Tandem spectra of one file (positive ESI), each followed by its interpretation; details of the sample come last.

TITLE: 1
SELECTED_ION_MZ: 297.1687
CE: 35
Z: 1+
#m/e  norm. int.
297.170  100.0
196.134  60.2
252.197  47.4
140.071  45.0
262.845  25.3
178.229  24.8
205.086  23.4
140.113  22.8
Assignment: C12H26KN4O2+; most likely C12H26N4O2 as [M+K]+. No structure assigned. Likely class: Carboxylic acids and derivatives. Another ion of the same compound would help confirm this. Confidence 0.91. Elutes at 1041 s.
Peak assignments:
  140.071 C7H10NO2+
  196.134 C11H18NO2+
  297.170 C12H26KN4O2+ (precursor)

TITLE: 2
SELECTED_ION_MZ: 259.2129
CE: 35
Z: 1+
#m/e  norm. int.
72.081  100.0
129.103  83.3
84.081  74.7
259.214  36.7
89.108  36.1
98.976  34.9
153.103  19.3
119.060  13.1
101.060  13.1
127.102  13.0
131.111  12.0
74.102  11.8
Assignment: C12H27N4O2+; most likely C12H26N4O2 as [M+H]+. No structure assigned. Likely class: Carboxylic acids and derivatives. Confidence 0.97. Elutes at 1089 s.
Peak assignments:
  72.081 C4H10N+
  84.081 C5H10N+
  89.108 C4H13N2+
  101.060 C5H9O2+
  129.103 C6H13N2O+
  259.214 C12H27N4O2+ (precursor)
Candidates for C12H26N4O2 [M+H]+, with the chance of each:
  0.19 CC(=O)NC(CCCCN)C(=O)NCCCCN (in silico)
  0.81 something else

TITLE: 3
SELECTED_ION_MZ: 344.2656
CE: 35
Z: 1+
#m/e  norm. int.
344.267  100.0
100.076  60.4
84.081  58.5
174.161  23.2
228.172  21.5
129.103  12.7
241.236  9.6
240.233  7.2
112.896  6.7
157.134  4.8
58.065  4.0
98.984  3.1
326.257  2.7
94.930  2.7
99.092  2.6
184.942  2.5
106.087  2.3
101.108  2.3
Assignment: C16H34N5O3+ fits the precursor and fragments; [M+H]+ of C16H33N5O3. Structure not assigned. Elutes at 1179 s.
Peak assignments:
  58.065 C3H8N+
  84.081 C5H10N+
  99.092 C5H11N2+
  100.076 C5H10NO+
  129.103 C6H13N2O+
  157.134 C8H17N2O+
  174.161 C8H20N3O+
  228.172 C11H22N3O2+
  326.257 C16H32N5O2+ loss of H2O
  344.267 C16H34N5O3+ (precursor)

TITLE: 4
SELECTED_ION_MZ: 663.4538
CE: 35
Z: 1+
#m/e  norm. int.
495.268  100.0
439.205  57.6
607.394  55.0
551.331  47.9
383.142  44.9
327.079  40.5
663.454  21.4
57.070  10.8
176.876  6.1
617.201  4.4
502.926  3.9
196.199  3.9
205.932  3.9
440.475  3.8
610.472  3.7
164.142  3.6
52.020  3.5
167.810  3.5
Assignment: The ion is C42H64O4P+. Confidence 0.99. Elutes at 1198 s.
Peak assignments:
  57.070 C4H9+
  327.079 C18H16O4P+
  383.142 C22H24O4P+
  439.205 C26H32O4P+
  495.268 C30H40O4P+
  551.331 C34H48O4P+
  607.394 C38H56O4P+ loss of C4H8
  663.454 C42H64O4P+ (precursor)

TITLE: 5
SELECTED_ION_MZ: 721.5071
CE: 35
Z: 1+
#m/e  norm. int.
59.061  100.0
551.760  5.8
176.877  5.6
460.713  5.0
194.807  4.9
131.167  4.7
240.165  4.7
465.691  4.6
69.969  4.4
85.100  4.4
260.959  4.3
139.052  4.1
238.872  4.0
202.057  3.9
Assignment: The ion is C44H70N2O4P+. Another ion of the same compound would help confirm this. Confidence 0.91. Elutes at 1206 s.
Peak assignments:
  59.061 C2H7N2+
  139.052 C4H12O3P+

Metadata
Sample origin: Vibrio cholerae
Instrument: Thermo Fusion Orbitrap
Study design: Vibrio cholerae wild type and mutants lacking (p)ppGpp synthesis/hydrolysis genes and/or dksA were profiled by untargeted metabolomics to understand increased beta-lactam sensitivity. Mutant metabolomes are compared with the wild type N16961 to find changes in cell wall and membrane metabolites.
Method: hilic pos
Strain: N16961 background
Material: bacterial cells
Run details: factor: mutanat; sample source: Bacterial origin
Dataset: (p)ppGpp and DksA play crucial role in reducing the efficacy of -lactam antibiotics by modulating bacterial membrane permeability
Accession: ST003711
